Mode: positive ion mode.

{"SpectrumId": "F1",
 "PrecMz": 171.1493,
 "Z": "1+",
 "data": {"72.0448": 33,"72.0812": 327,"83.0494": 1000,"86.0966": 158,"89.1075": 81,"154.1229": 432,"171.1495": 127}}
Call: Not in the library, but it fragments like N1-Acetylspermidine (CC(=O)NCCCNCCCCN) offset by -17.0265 = -H3N. Ion formula C9H19N2O+. The scaffold is a hypothesis. It comes off at 209 s.
Peak assignments: 72.0448 C3H6NO+ (C6H13N lost) | 72.0812 C4H10N+ (C5H9NO lost) | 83.0494 C5H7O+ (C4H12N2 lost) | 86.0966 C5H12N+ (C4H7NO lost) | 154.1229 C9H16NO+ (NH3 lost) | 171.1495 precursor

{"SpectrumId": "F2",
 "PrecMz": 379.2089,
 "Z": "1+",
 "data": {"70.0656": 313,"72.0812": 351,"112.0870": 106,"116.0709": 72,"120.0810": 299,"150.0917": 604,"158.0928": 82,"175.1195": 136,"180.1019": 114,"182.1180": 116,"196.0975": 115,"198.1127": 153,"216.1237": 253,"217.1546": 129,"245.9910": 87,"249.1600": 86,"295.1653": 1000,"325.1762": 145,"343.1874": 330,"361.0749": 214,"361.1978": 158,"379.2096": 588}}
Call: C16H31N2O8+; most likely C16H30N2O8 as [M+H]+. No structure assigned. Estimated probability 0.95. It comes off at 183 s.
Peak assignments: 70.0656 C4H8N+ | 72.0812 C4H10N+ | 116.0709 C5H10NO2+ | 120.0810 C8H10N+ | 150.0917 C9H12NO+ | 180.1019 C10H14NO2+ | 182.1180 C10H16NO2+ | 196.0975 C10H14NO3+ | 198.1127 C10H16NO3+ | 216.1237 C10H18NO4+ | 217.1546 C10H21N2O3+ | 249.1600 C14H21N2O2+ | 295.1653 C15H23N2O4+ (CH8O4 lost) | 325.1762 C16H25N2O5+ (3 H2O lost) | 343.1874 C16H27N2O6+ (2 H2O lost) | 361.1978 C16H29N2O7+ (H2O lost) | 379.2096 precursor
Ranked candidates for C16H30N2O8 [M+H]+: CC(C)C(NC(=O)C(NCC(=O)C(O)C(O)C(O)CO)C(C)C)C(=O)O (in silico), p=12% | CC(C)C(NC(=O)C(NCC1(O)OC(CO)C(O)C1O)C(C)C)C(=O)O (in silico), p=4% | other, p=84%

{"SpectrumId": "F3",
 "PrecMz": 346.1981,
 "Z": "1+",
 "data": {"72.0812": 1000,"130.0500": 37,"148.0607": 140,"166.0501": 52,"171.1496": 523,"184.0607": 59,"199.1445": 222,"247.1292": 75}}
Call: C15H28N3O6+; most likely C15H27N3O6 as [M+H]+. No structure assigned. Estimated probability 1.00. It comes off at 174 s.
Peak assignments: 72.0812 C4H10N+ | 148.0607 C5H10NO4+ | 166.0501 C8H8NO3+ | 171.1496 C9H19N2O+ | 184.0607 C8H10NO4+ | 199.1445 C10H19N2O2+ | 247.1292 C10H19N2O5+ (C5H9NO lost)
Ranked candidates for C15H27N3O6 [M+H]+: Val-Val-Glu, CC(C)C(N)C(=O)NC(C(=O)NC(CCC(=O)O)C(=O)O)C(C)C, p=55% | other, p=45%

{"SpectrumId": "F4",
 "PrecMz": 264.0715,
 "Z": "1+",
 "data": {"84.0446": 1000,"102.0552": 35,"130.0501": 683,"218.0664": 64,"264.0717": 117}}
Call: C9H14NO8+; most likely C9H13NO8 as [M+H]+. No structure assigned. Estimated probability 1.00. It comes off at 218 s.
Peak assignments: 84.0446 C4H6NO+ | 130.0501 C5H8NO3+ | 218.0664 C8H12NO6+ (CH2O2 lost) | 264.0717 precursor

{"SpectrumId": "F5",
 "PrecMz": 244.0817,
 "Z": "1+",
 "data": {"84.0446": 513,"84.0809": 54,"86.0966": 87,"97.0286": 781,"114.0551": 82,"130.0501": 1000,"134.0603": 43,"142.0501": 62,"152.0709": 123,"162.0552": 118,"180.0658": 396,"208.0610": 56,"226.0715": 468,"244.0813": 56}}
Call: C10H14NO6+; most likely C10H13NO6 as [M+H]+. No structure assigned. Class: Carboxylic acids and derivatives. Estimated probability 0.98. It comes off at 211 s.
Peak assignments: 84.0446 C4H6NO+ | 84.0809 C5H10N+ | 97.0286 C5H5O2+ | 114.0551 C5H8NO2+ | 130.0501 C5H8NO3+ | 134.0603 C8H8NO+ | 142.0501 C6H8NO3+ | 152.0709 C8H10NO2+ (C2H4O4 lost) | 162.0552 C9H8NO2+ (CH6O4 lost) | 180.0658 C9H10NO3+ (CH2O2 + H2O lost) | 208.0610 C10H10NO4+ (2 H2O lost) | 226.0715 C10H12NO5+ (H2O lost) | 244.0813 precursor

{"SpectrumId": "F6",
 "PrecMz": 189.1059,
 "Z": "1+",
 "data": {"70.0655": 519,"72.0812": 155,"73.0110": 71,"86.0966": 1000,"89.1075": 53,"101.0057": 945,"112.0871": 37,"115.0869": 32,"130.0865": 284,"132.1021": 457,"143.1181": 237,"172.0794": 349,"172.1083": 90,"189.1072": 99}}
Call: C8H17N2OS+; most likely C8H16N2OS as [M+H]+. No structure assigned. Estimated probability 0.99. It comes off at 207 s.
Peak assignments: 70.0655 C4H8N+ | 72.0812 C4H10N+ | 73.0110 C3H5S+ | 86.0966 C5H12N+ | 89.1075 C4H13N2+ (C4H4OS lost) | 101.0057 C4H5OS+ (C4H12N2 lost) | 143.1181 C7H15N2O+ (CH2S lost) | 172.0794 C8H14NOS+ (NH3 lost) | 189.1072 precursor
Ranked candidates for C8H16N2OS [M+H]+: N-(4-aminobutyl)-3-methylsulfanylprop-2-enamide, CSC=CC(=O)NCCCCN, p=46% | other, p=54%

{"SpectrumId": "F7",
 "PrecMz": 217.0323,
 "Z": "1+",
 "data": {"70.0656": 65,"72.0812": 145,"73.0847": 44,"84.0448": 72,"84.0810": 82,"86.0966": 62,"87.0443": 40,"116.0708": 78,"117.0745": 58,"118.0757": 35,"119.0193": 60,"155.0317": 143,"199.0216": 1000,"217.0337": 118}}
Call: C6H10NaO7+; most likely C6H10O7 as [M+Na]+. No structure assigned. Estimated probability 0.96. It comes off at 181 s.
Peak assignments: 87.0443 C4H7O2+ | 155.0317 C5H8NaO4+ (CH2O3 lost) | 199.0216 C6H8NaO6+ (H2O lost) | 217.0337 precursor
Ranked candidates for C6H10O7 [M+Na]+: 2,3,4,5-tetrahydroxy-6-oxohexanoic acid, O=CC(O)C(O)C(O)C(O)C(=O)O, p=32% | Glucuronic acid, O=C(O)C1OC(O)C(O)C(O)C1O, p=7% | beta-fructuronic acid, O=C(O)C1OC(O)(CO)C(O)C1O, p=4% | other, p=57%

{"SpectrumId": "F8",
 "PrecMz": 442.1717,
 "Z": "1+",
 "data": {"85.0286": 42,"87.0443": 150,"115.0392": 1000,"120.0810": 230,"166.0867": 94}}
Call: Composition C20H28NO10+; not identified further. Class: Carboxylic acids and derivatives. Estimated probability 0.98. It comes off at 206 s.
Peak assignments: 85.0286 C4H5O2+ | 87.0443 C4H7O2+ | 115.0392 C5H7O3+ | 120.0810 C8H10N+ | 166.0867 C9H12NO2+

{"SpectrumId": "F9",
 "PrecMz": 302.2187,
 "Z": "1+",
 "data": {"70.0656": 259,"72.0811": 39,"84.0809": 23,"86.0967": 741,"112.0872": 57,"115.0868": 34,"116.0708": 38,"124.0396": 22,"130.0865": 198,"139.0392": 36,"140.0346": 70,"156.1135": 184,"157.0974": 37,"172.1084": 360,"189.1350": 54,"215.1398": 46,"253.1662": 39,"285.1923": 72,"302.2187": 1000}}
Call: C13H28N5O3+; most likely C13H27N5O3 as [M+H]+. No structure assigned. Estimated probability 0.98. It comes off at 201 s.
Peak assignments: 70.0656 C4H8N+ | 72.0811 C4H10N+ | 86.0967 C5H12N+ | 112.0872 C5H10N3+ | 115.0868 C5H11N2O+ | 116.0708 C5H10NO2+ | 130.0865 C6H12NO2+ | 139.0392 C7H7O3+ | 140.0346 C6H6NO3+ | 156.1135 C7H14N3O+ | 157.0974 C7H13N2O2+ | 172.1084 C7H14N3O2+ | 189.1350 C7H17N4O2+ | 215.1398 C10H19N2O3+ (C3H9N3 lost) | 253.1662 C12H21N4O2+ (CH7NO lost) | 285.1923 C13H25N4O3+ (NH3 lost) | 302.2187 precursor

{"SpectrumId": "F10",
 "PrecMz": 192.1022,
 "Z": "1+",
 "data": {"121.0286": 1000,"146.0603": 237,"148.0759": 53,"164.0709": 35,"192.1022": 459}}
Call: Composition C11H14NO2+; not identified further. Estimated probability 0.99. It comes off at 176 s.
Peak assignments: 121.0286 C7H5O2+ (C4H9N lost) | 146.0603 C9H8NO+ (C2H6O lost) | 148.0759 C9H10NO+ (C2H4O lost) | 192.1022 precursor

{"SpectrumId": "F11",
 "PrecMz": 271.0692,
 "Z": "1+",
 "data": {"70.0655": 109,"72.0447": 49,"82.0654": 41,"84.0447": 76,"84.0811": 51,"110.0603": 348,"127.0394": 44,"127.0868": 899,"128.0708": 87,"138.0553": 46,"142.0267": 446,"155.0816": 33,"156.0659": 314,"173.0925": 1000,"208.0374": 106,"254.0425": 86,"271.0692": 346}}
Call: Composition C7H16N2O7P+; not identified further. Estimated probability 1.00. It comes off at 197 s.
Peak assignments: 70.0655 C4H8N+ | 72.0447 C3H6NO+ | 82.0654 C5H8N+ | 84.0447 C4H6NO+ | 84.0811 C5H10N+ | 110.0603 C6H8NO+ | 127.0394 C6H7O3+ | 127.0868 C6H11N2O+ | 128.0708 C6H10NO2+ | 138.0553 C7H8NO2+ | 142.0267 C2H9NO4P+ | 173.0925 C7H13N2O3+ (H3PO4 lost) | 208.0374 C6H11NO5P+ (CH5NO2 lost) | 254.0425 C7H13NO7P+ (NH3 lost) | 271.0692 precursor

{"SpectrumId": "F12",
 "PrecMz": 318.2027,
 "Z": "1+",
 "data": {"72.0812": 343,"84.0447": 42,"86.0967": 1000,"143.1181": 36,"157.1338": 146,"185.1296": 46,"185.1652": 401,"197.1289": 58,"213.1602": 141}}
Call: C14H28N3O5+; most likely C14H27N3O5 as [M+H]+. No structure assigned. Estimated probability 0.98. It comes off at 200 s.
Peak assignments: 72.0812 C4H10N+ | 84.0447 C4H6NO+ | 86.0967 C5H12N+ | 157.1338 C8H17N2O+ | 185.1296 C9H17N2O2+ | 185.1652 C10H21N2O+ | 197.1289 C10H17N2O2+ | 213.1602 C11H21N2O2+
Ranked candidates for C14H27N3O5 [M+H]+: Val-Ile-Ser, CCC(C)C(NC(=O)C(N)C(C)C)C(=O)NC(CO)C(=O)O, p=13% | Val-Leu-Ser, CC(C)CC(NC(=O)C(N)C(C)C)C(=O)NC(CO)C(=O)O, p=6% | Ile-Val-Ser, CCC(C)C(N)C(=O)NC(C(=O)NC(CO)C(=O)O)C(C)C, p=6% | Leu-Val-Ser, CC(C)CC(N)C(=O)NC(C(=O)NC(CO)C(=O)O)C(C)C, p=3% | other, p=72%

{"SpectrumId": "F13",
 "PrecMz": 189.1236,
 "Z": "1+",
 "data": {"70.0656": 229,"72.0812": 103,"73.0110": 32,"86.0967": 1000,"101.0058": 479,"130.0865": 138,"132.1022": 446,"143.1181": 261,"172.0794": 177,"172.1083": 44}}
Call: C8H17N2O3+; most likely C8H16N2O3 as [M+H]+. No structure assigned. Estimated probability 0.99. It comes off at 192 s.
Peak assignments: 70.0656 C4H8N+ | 72.0812 C4H10N+ | 86.0967 C5H12N+ | 130.0865 C6H12NO2+ (C2H5NO lost) | 132.1022 C6H14NO2+ (C2H3NO lost) | 143.1181 C7H15N2O+ (CH2O2 lost)
Ranked candidates for C8H16N2O3 [M+H]+: Gly-Leu, CC(C)CC(NC(=O)CN)C(=O)O, p=13% | Gly-Ile, CCC(C)C(NC(=O)CN)C(=O)O, p=6% | other, p=81%

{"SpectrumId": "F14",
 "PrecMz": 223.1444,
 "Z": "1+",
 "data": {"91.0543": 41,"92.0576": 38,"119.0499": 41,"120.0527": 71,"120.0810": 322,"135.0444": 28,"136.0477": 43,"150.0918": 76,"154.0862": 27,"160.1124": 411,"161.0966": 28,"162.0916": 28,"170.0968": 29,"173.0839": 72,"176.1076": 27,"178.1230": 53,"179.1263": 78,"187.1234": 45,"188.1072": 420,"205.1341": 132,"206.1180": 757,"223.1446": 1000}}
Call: Composition C12H19N2O2+; not identified further. Estimated probability 0.95. It comes off at 207 s.
Peak assignments: 91.0543 C7H7+ | 119.0499 C8H7O+ | 120.0810 C8H10N+ | 150.0918 C9H12NO+ (C3H7NO lost) | 160.1124 C11H14N+ (CH5NO2 lost) | 178.1230 C11H16NO+ (CH3NO lost) | 187.1234 C12H15N2+ (2 H2O lost) | 188.1072 C12H14NO+ (H2O + NH3 lost) | 205.1341 C12H17N2O+ (H2O lost) | 206.1180 C12H16NO2+ (NH3 lost) | 223.1446 precursor

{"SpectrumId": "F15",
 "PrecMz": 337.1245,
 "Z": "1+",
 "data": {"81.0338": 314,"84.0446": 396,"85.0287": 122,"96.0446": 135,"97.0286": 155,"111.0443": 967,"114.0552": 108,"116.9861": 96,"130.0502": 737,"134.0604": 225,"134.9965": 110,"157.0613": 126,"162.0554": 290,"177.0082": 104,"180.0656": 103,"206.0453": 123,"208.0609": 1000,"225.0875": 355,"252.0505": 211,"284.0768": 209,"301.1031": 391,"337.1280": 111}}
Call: C12H21N2O9+; most likely C12H20N2O9 as [M+H]+. No structure assigned. Estimated probability 0.97. It comes off at 182 s.
Peak assignments: 81.0338 C5H5O+ | 84.0446 C4H6NO+ | 85.0287 C4H5O2+ | 96.0446 C5H6NO+ | 97.0286 C5H5O2+ | 111.0443 C6H7O2+ | 114.0552 C5H8NO2+ | 130.0502 C5H8NO3+ | 134.0604 C8H8NO+ | 157.0613 C6H9N2O3+ | 162.0554 C9H8NO2+ | 180.0656 C9H10NO3+ | 206.0453 C10H8NO4+ | 208.0609 C10H10NO4+ | 225.0875 C10H13N2O4+ | 252.0505 C11H10NO6+ (CH11NO3 lost) | 284.0768 C12H14NO7+ (2 H2O + NH3 lost) | 301.1031 C12H17N2O7+ (2 H2O lost) | 337.1280 precursor

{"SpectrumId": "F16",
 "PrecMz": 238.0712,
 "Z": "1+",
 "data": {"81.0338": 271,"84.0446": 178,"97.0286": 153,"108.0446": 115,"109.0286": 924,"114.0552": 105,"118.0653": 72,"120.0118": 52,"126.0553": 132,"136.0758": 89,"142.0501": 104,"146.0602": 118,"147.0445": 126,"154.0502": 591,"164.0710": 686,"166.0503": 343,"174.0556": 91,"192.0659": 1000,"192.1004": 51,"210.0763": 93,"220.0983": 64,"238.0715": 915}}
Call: Composition C11H12NO5+; not identified further. Estimated probability 1.00. It comes off at 171 s.
Peak assignments: 81.0338 C5H5O+ | 84.0446 C4H6NO+ | 97.0286 C5H5O2+ | 108.0446 C6H6NO+ | 109.0286 C6H5O2+ | 114.0552 C5H8NO2+ | 118.0653 C8H8N+ | 126.0553 C6H8NO2+ | 136.0758 C8H10NO+ | 142.0501 C6H8NO3+ (C5H4O2 lost) | 146.0602 C9H8NO+ (C2H4O4 lost) | 147.0445 C9H7O2+ (C2H5NO3 lost) | 154.0502 C7H8NO3+ (C4H4O2 lost) | 164.0710 C9H10NO2+ (C2H2O3 lost) | 166.0503 C8H8NO3+ (C3H4O2 lost) | 174.0556 C10H8NO2+ (CH2O2 + H2O lost) | 192.0659 C10H10NO3+ (CH2O2 lost) | 210.0763 C10H12NO4+ (CO lost) | 238.0715 precursor

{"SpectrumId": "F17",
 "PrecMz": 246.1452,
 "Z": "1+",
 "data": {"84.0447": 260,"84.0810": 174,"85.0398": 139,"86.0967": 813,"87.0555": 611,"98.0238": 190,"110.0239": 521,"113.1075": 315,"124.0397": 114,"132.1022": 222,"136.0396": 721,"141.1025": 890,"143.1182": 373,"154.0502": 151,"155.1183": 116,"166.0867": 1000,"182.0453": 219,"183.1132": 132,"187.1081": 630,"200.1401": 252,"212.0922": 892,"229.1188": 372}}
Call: C10H20N3O4+; most likely C10H19N3O4 as [M+H]+. No structure assigned. Class: Carboxylic acids and derivatives. Estimated probability 0.96. It comes off at 189 s.
Peak assignments: 84.0447 C4H6NO+ | 84.0810 C5H10N+ | 85.0398 C3H5N2O+ | 86.0967 C5H12N+ | 87.0555 C3H7N2O+ | 98.0238 C4H4NO2+ | 110.0239 C5H4NO2+ | 113.1075 C6H13N2+ | 124.0397 C6H6NO2+ | 132.1022 C6H14NO2+ | 136.0396 C7H6NO2+ | 141.1025 C7H13N2O+ | 143.1182 C7H15N2O+ | 154.0502 C7H8NO3+ (C3H12N2O lost) | 155.1183 C8H15N2O+ (C2H5NO3 lost) | 166.0867 C9H12NO2+ (CH8N2O2 lost) | 183.1132 C9H15N2O2+ (CH5NO2 lost) | 187.1081 C8H15N2O3+ (C2H5NO lost) | 200.1401 C9H18N3O2+ (CH2O2 lost) | 229.1188 C10H17N2O4+ (NH3 lost)
Ranked candidates for C10H19N3O4 [M+H]+: Asparaginyl-Isoleucine, CCC(C)C(NC(=O)C(N)CC(N)=O)C(=O)O, p=18% | Asn-Leu, CC(C)CC(NC(=O)C(N)CC(N)=O)C(=O)O, p=4% | other, p=78%

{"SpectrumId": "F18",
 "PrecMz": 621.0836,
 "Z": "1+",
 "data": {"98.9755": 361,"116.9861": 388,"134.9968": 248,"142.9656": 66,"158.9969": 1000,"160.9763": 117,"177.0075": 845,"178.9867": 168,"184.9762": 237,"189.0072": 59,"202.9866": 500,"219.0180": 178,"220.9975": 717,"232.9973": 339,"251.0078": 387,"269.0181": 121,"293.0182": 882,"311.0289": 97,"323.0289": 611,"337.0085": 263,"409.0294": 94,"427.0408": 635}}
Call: Not annotated. It comes off at 173 s.

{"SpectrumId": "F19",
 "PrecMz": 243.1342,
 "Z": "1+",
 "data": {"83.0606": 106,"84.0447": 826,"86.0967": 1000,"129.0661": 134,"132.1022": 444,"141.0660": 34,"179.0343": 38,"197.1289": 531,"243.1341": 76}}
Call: Composition C11H19N2O4+; not identified further. Class: Carboxylic acids and derivatives. Estimated probability 1.00. It comes off at 203 s.
Peak assignments: 83.0606 C4H7N2+ | 84.0447 C4H6NO+ | 86.0967 C5H12N+ | 129.0661 C5H9N2O2+ | 132.1022 C6H14NO2+ | 197.1289 C10H17N2O2+ (CH2O2 lost) | 243.1341 precursor

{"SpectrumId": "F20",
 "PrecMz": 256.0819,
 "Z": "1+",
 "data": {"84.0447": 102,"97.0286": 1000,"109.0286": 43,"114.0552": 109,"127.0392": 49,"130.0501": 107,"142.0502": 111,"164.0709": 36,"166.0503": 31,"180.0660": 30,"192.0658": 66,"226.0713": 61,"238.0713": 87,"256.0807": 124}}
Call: Composition C11H14NO6+; not identified further. Estimated probability 0.99. It comes off at 178 s.
Peak assignments: 84.0447 C4H6NO+ | 97.0286 C5H5O2+ | 109.0286 C6H5O2+ | 114.0552 C5H8NO2+ | 127.0392 C6H7O3+ | 130.0501 C5H8NO3+ | 142.0502 C6H8NO3+ | 192.0658 C10H10NO3+ (CH2O2 + H2O lost) | 226.0713 C10H12NO5+ (CH2O lost) | 238.0713 C11H12NO5+ (H2O lost) | 256.0807 precursor

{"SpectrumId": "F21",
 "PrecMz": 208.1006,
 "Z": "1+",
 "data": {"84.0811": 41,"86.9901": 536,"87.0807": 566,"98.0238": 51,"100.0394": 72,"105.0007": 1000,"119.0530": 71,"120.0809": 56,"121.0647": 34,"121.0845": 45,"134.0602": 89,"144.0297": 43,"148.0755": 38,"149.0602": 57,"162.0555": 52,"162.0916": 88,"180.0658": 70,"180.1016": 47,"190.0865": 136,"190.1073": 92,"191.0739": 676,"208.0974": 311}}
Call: Composition C8H18NO3S+; not identified further. Estimated probability 0.99. It comes off at 215 s.
Peak assignments: 84.0811 C5H10N+ | 86.9901 C3H3OS+ | 87.0807 C5H11O+ | 98.0238 C4H4NO2+ | 100.0394 C4H6NO2+ | 105.0007 C3H5O2S+ | 119.0530 C5H11OS+ (C3H7NO2 lost) | 120.0809 C8H10N+ (H8O3S lost) | 191.0739 C8H15O3S+ (NH3 lost)

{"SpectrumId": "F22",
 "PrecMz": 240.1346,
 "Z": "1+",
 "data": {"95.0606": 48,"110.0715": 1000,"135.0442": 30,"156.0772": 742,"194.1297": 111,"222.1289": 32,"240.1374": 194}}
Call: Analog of C4:0 N-Acyl Histidine (CCCC(=O)NC(Cc1c[nH]cn1)C(=O)O); mass difference +14.0157, +CH2. Formula C11H17N3O3, [M+H]+. Reads as one more CH2 (methylated form or homolog). It comes off at 198 s.
Peak assignments: 95.0606 C5H7N2+ | 110.0715 C5H8N3+ | 156.0772 C6H10N3O2+ (C5H8O lost) | 194.1297 C10H16N3O+ (CH2O2 lost) | 240.1374 precursor

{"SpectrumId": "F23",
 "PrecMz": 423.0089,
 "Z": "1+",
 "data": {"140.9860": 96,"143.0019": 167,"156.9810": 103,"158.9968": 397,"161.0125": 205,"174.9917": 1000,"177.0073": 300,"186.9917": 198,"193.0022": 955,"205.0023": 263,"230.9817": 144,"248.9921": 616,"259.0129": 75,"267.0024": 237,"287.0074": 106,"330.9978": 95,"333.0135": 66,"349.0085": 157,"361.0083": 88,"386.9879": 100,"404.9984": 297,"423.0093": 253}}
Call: The ion is best explained as C10H17O14P2+. It comes off at 212 s.
Peak assignments: 140.9860 C2H7O3P2+ | 143.0019 C2H9O3P2+ | 156.9810 C2H7O4P2+ | 158.9968 C2H9O4P2+ | 161.0125 C2H11O4P2+ | 174.9917 C2H9O5P2+ | 177.0073 C2H11O5P2+ | 186.9917 C3H9O5P2+ | 193.0022 C2H11O6P2+ | 205.0023 C3H11O6P2+ | 230.9817 C4H9O7P2+ | 248.9921 C4H11O8P2+ | 259.0129 C6H13O7P2+ | 267.0024 C4H13O9P2+ | 287.0074 C7H13O8P2+ | 330.9978 C8H13O10P2+ (C2H4O4 lost) | 333.0135 C8H15O10P2+ (C2H2O4 lost) | 349.0085 C8H15O11P2+ (C2H2O3 lost) | 361.0083 C9H15O11P2+ (CH2O3 lost) | 386.9879 C10H13O12P2+ (2 H2O lost) | 404.9984 C10H15O13P2+ (H2O lost) | 423.0093 precursor

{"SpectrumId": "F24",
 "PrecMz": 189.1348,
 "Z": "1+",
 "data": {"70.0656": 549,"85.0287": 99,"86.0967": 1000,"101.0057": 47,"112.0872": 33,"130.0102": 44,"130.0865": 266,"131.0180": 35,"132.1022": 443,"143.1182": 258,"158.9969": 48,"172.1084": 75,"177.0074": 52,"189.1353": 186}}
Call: C7H17N4O2+; most likely C7H16N4O2 as [M+H]+. No structure assigned. Estimated probability 0.84. It comes off at 214 s.
Peak assignments: 70.0656 C4H8N+ | 85.0287 C4H5O2+ | 86.0967 C5H12N+ | 130.0865 C6H12NO2+ (CH5N3 lost) | 132.1022 C6H14NO2+ (CH3N3 lost) | 172.1084 C7H14N3O2+ (NH3 lost) | 189.1353 precursor

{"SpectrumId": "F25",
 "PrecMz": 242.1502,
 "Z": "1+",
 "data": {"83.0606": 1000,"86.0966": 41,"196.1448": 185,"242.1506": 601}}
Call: Composition C11H20N3O3+; not identified further. Estimated probability 0.99. It comes off at 207 s.
Peak assignments: 83.0606 C4H7N2+ | 86.0966 C5H12N+ | 196.1448 C10H18N3O+ (CH2O2 lost) | 242.1506 precursor

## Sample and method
Organism: Solanum lycopersicum
Acquired on: Q Exactive
Sample: method: Scherzo column, positive ESI, Q Exactive; material: Endocarp; extract: methanol-water (1:1)
Project: Tomato Endophyte Positive Mode
Keywords: Tomato, Endophyte
